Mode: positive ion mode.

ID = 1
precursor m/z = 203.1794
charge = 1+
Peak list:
1) 203.179	100 (C15H23+ precursor)
2) 109.102	55 (C8H13+)
3) 95.086	38 (C7H11+)
4) 147.116	27 (C11H15+)
5) 107.086	21 (C8H11+)
6) 81.070	15 (C6H9+)
7) 105.070	14 (C8H9+)
8) 133.101	14 (C10H13+)
9) 121.101	13 (C9H13+)
10) 93.070	12 (C7H9+)
11) 185.132	12
12) 119.086	11 (C9H11+)
13) 161.133	8 (C12H17+)
14) 67.055	7 (C5H7+)
15) 133.065	6
16) 69.071	6 (C5H9+)
17) 143.086	6
18) 170.109	6
19) 55.055	4 (C4H7+)
Assignment: Ion formula C15H23+; adduct and structure open. Estimated probability 1.00. Retention 11.9 min.

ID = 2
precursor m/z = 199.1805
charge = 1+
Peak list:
1) 74.097	100 (C4H12N+)
2) 100.076	32 (C5H10NO+)
3) 199.181	28 (C11H23N2O+ precursor)
4) 83.086	7 (C6H11+)
5) 72.045	7 (C3H6NO+)
Assignment: Ion C11H23N2O+, likely [M+H]+ of C11H22N2O; structure open. Estimated probability 0.96. Retention 11.9 min.
Possible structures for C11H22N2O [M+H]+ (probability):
  3-cyclohexyl-1,1-diethylurea, CCN(CC)C(=O)NC1CCCCC1 (20%)
  something else (80%)

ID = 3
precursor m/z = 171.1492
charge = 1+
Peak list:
1) 89.071	100 (C3H9N2O+)
2) 171.149	91 (C9H19N2O+ precursor)
3) 72.045	87 (C3H6NO+)
4) 83.086	23 (C6H11+)
5) 55.055	9 (C4H7+)
Assignment: Ion C9H19N2O+, likely [M+H]+ of C9H18N2O; structure open. Estimated probability 0.91. Retention 11.9 min.
Possible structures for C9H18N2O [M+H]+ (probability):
  3-Cyclohexyl-1,1-dimethylurea, CN(C)C(=O)NC1CCCCC1 (28%)
  something else (72%)

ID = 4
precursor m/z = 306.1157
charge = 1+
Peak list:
1) 288.105	100 (C16H18NO2S+)
2) 232.043	95 (C12H10NO2S+)
3) 306.116	45 (C16H20NO3S+ precursor)
4) 204.048	6 (C11H10NOS+)
5) 246.059	4 (C13H12NO2S+)
Assignment: Ion C16H20NO3S+, likely [M+H]+ of C16H19NO3S; structure open. Estimated probability 0.74. Retention 11.9 min.

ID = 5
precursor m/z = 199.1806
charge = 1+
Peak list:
1) 74.097	100 (C4H12N+)
2) 100.076	32 (C5H10NO+)
3) 199.181	28 (C11H23N2O+ precursor)
4) 83.086	11 (C6H11+)
5) 72.045	8 (C3H6NO+)
Assignment: Ion C11H23N2O+, likely [M+H]+ of C11H22N2O; structure open. Estimated probability 0.96. Retention 12.0 min.
Possible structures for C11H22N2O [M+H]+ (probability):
  3-cyclohexyl-1,1-diethylurea, CCN(CC)C(=O)NC1CCCCC1 (20%)
  something else (80%)

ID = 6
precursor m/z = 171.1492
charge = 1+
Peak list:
1) 89.071	100 (C3H9N2O+)
2) 171.149	91 (C9H19N2O+ precursor)
3) 72.045	91 (C3H6NO+)
4) 83.086	27 (C6H11+)
5) 55.055	12 (C4H7+)
6) 69.070	5 (C5H9+)
Assignment: Ion C9H19N2O+, likely [M+H]+ of C9H18N2O; structure open. Estimated probability 0.90. Retention 12.0 min.
Possible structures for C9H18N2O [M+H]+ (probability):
  3-Cyclohexyl-1,1-dimethylurea, CN(C)C(=O)NC1CCCCC1 (28%)
  something else (72%)

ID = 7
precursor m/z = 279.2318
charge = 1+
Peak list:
1) 95.050	100 (C6H7O+)
2) 95.086	13 (C7H11+)
3) 81.070	11 (C6H9+)
4) 149.023	11
5) 57.071	10 (C4H9+)
6) 67.055	10 (C5H7+)
7) 221.189	9
8) 219.057	7
9) 99.044	6 (C5H7O2+)
10) 93.070	6 (C7H9+)
11) 107.086	5 (C8H11+)
12) 279.231	5 (C18H31O2+ precursor)
13) 79.055	5 (C6H7+)
14) 109.101	4 (C8H13+)
15) 69.071	4 (C5H9+)
16) 121.101	4 (C9H13+)
17) 71.086	4 (C5H11+)
Assignment: Ion formula C18H31O2+; adduct and structure open. Estimated probability 0.92. Retention 12.1 min.

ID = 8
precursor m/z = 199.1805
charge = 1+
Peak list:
1) 74.097	100 (C4H12N+)
2) 100.076	30 (C5H10NO+)
3) 199.181	27 (C11H23N2O+ precursor)
4) 83.086	7 (C6H11+)
5) 72.045	6 (C3H6NO+)
Assignment: Ion C11H23N2O+, likely [M+H]+ of C11H22N2O; structure open. Estimated probability 0.96. Retention 12.1 min.
Possible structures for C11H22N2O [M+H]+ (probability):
  3-cyclohexyl-1,1-diethylurea, CCN(CC)C(=O)NC1CCCCC1 (20%)
  something else (80%)

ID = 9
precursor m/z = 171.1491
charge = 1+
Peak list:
1) 89.071	100 (C3H9N2O+)
2) 72.045	86 (C3H6NO+)
3) 171.149	81 (C9H19N2O+ precursor)
4) 83.086	23 (C6H11+)
5) 55.055	10 (C4H7+)
Assignment: Ion C9H19N2O+, likely [M+H]+ of C9H18N2O; structure open. Estimated probability 0.91. Retention 12.1 min.
Possible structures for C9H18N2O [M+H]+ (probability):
  3-Cyclohexyl-1,1-dimethylurea, CN(C)C(=O)NC1CCCCC1 (28%)
  something else (72%)

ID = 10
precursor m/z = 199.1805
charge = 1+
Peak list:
1) 74.097	100 (C4H12N+)
2) 100.076	32 (C5H10NO+)
3) 199.181	21 (C11H23N2O+ precursor)
4) 72.045	7 (C3H6NO+)
5) 83.086	6 (C6H11+)
Assignment: Ion C11H23N2O+, likely [M+H]+ of C11H22N2O; structure open. Estimated probability 0.96. Retention 12.2 min.
Possible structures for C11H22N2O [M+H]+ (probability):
  3-cyclohexyl-1,1-diethylurea, CCN(CC)C(=O)NC1CCCCC1 (20%)
  something else (80%)

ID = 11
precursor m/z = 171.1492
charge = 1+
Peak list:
1) 89.071	100 (C3H9N2O+)
2) 171.149	88 (C9H19N2O+ precursor)
3) 72.045	84 (C3H6NO+)
4) 83.086	27 (C6H11+)
5) 55.055	9 (C4H7+)
Assignment: Ion C9H19N2O+, likely [M+H]+ of C9H18N2O; structure open. Estimated probability 0.90. Retention 12.2 min.
Possible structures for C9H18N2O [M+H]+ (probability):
  3-Cyclohexyl-1,1-dimethylurea, CN(C)C(=O)NC1CCCCC1 (28%)
  something else (72%)

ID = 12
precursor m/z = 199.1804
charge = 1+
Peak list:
1) 74.097	100 (C4H12N+)
2) 100.076	28 (C5H10NO+)
3) 199.180	26 (C11H23N2O+ precursor)
4) 69.071	11 (C5H9+)
5) 83.086	8 (C6H11+)
6) 72.045	8 (C3H6NO+)
7) 111.117	5 (C8H15+)
Assignment: Ion C11H23N2O+, likely [M+H]+ of C11H22N2O; structure open. Likely class: Organic carbonic acids and derivatives. Estimated probability 0.96. Retention 12.3 min.
Possible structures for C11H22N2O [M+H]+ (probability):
  3-cyclohexyl-1,1-diethylurea, CCN(CC)C(=O)NC1CCCCC1 (20%)
  something else (80%)

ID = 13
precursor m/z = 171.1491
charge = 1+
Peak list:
1) 89.071	100 (C3H9N2O+)
2) 72.045	88 (C3H6NO+)
3) 171.149	85 (C9H19N2O+ precursor)
4) 83.086	24 (C6H11+)
5) 55.055	9 (C4H7+)
Assignment: Ion C9H19N2O+, likely [M+H]+ of C9H18N2O; structure open. Estimated probability 0.90. Retention 12.3 min.
Possible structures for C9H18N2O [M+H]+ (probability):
  3-Cyclohexyl-1,1-dimethylurea, CN(C)C(=O)NC1CCCCC1 (28%)
  something else (72%)

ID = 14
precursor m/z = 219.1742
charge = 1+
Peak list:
1) 219.174	100 (C15H23O+ precursor)
2) 203.143	23 (C14H19O+)
3) 217.192	20
4) 121.101	9 (C9H13+)
5) 135.117	7 (C10H15+)
6) 107.086	6 (C8H11+)
7) 81.070	5 (C6H9+)
8) 159.116	4 (C12H15+)
9) 95.049	4 (C6H7O+)
10) 116.906	3
Assignment: Ion formula C15H23O+; adduct and structure open. Estimated probability 0.99. Retention 12.3 min.

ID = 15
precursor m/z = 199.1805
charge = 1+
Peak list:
1) 74.097	100 (C4H12N+)
2) 100.076	29 (C5H10NO+)
3) 199.181	26 (C11H23N2O+ precursor)
4) 83.086	7 (C6H11+)
5) 72.045	6 (C3H6NO+)
Assignment: Ion C11H23N2O+, likely [M+H]+ of C11H22N2O; structure open. Estimated probability 0.96. Retention 12.4 min.
Possible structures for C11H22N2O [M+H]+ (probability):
  3-cyclohexyl-1,1-diethylurea, CCN(CC)C(=O)NC1CCCCC1 (20%)
  something else (80%)

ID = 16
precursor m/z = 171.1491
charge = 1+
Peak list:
1) 89.071	100 (C3H9N2O+)
2) 72.045	88 (C3H6NO+)
3) 171.149	85 (C9H19N2O+ precursor)
4) 83.086	24 (C6H11+)
5) 55.055	9 (C4H7+)
Assignment: Ion C9H19N2O+, likely [M+H]+ of C9H18N2O; structure open. Estimated probability 0.91. Retention 12.4 min.
Possible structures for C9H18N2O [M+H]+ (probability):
  3-Cyclohexyl-1,1-dimethylurea, CN(C)C(=O)NC1CCCCC1 (28%)
  something else (72%)

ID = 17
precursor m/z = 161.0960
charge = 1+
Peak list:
1) 161.096	100 (C11H13O+ precursor)
2) 133.065	72 (C9H9O+)
3) 105.070	31 (C8H9+)
4) 133.101	16 (C10H13+)
5) 119.086	16 (C9H11+)
6) 91.055	13 (C7H7+)
7) 146.073	9 (C10H10O+•)
8) 88.022	7
Assignment: Ion formula C11H13O+; adduct and structure open. Estimated probability 1.00. Retention 12.4 min.

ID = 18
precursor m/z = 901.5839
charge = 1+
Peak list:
1) 591.260	100 (C35H35N4O5+)
2) 563.266	81 (C34H35N4O4+)
3) 531.238	72 (C30H33N3O6+•)
4) 623.286	42 (C36H39N4O6+)
5) 559.234	37 (C34H31N4O4+)
6) 515.241	23
7) 503.243	19
8) 485.231	18 (C29H31N3O4+•)
9) 475.212	14
10) 622.275	13
11) 221.066	12
12) 590.245	9
13) 224.942	7
14) 303.322	6
15) 514.237	6
16) 722.613	6
Assignment: Ion C56H77N4O6+, likely [M+H]+ of C56H76N4O6; structure open. Likely class: Tetrapyrroles and derivatives. Estimated probability 0.93. Retention 12.4 min.

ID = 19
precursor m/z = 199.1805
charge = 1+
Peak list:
1) 74.097	100 (C4H12N+)
2) 100.076	31 (C5H10NO+)
3) 199.181	27 (C11H23N2O+ precursor)
4) 83.086	11 (C6H11+)
5) 72.045	6 (C3H6NO+)
6) 69.070	6 (C5H9+)
7) 55.055	5 (C4H7+)
Assignment: Ion C11H23N2O+, likely [M+H]+ of C11H22N2O; structure open. Estimated probability 0.96. Retention 12.4 min.
Possible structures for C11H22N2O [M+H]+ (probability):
  3-cyclohexyl-1,1-diethylurea, CCN(CC)C(=O)NC1CCCCC1 (20%)
  something else (80%)

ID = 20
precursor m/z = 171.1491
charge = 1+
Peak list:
1) 89.071	100 (C3H9N2O+)
2) 72.045	86 (C3H6NO+)
3) 171.149	83 (C9H19N2O+ precursor)
4) 83.086	23 (C6H11+)
5) 55.055	9 (C4H7+)
Assignment: Ion C9H19N2O+, likely [M+H]+ of C9H18N2O; structure open. Estimated probability 0.90. Retention 12.5 min.
Possible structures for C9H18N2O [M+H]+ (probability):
  3-Cyclohexyl-1,1-dimethylurea, CN(C)C(=O)NC1CCCCC1 (28%)
  something else (72%)

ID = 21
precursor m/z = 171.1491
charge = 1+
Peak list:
1) 89.071	100 (C3H9N2O+)
2) 171.149	91 (C9H19N2O+ precursor)
3) 72.045	85 (C3H6NO+)
4) 83.086	25 (C6H11+)
5) 55.055	8 (C4H7+)
Assignment: Ion C9H19N2O+, likely [M+H]+ of C9H18N2O; structure open. Estimated probability 0.91. Retention 12.5 min.
Possible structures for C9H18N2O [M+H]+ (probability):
  3-Cyclohexyl-1,1-dimethylurea, CN(C)C(=O)NC1CCCCC1 (28%)
  something else (72%)

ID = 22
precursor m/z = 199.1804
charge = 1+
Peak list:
1) 74.097	100 (C4H12N+)
2) 100.076	33 (C5H10NO+)
3) 199.181	25 (C11H23N2O+ precursor)
4) 83.086	10 (C6H11+)
5) 72.045	6 (C3H6NO+)
Assignment: Ion C11H23N2O+, likely [M+H]+ of C11H22N2O; structure open. Likely class: Organic carbonic acids and derivatives. Estimated probability 0.96. Retention 12.5 min.
Possible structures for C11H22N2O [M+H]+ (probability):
  3-cyclohexyl-1,1-diethylurea, CCN(CC)C(=O)NC1CCCCC1 (20%)
  something else (80%)

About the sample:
Sample origin: Calothrix sp. PCC 6303
Mass spectrometer: Q Exactive HF
Setting: shaking flask culture
Extract: solid phase extraction
Material: culture supernatant
Study: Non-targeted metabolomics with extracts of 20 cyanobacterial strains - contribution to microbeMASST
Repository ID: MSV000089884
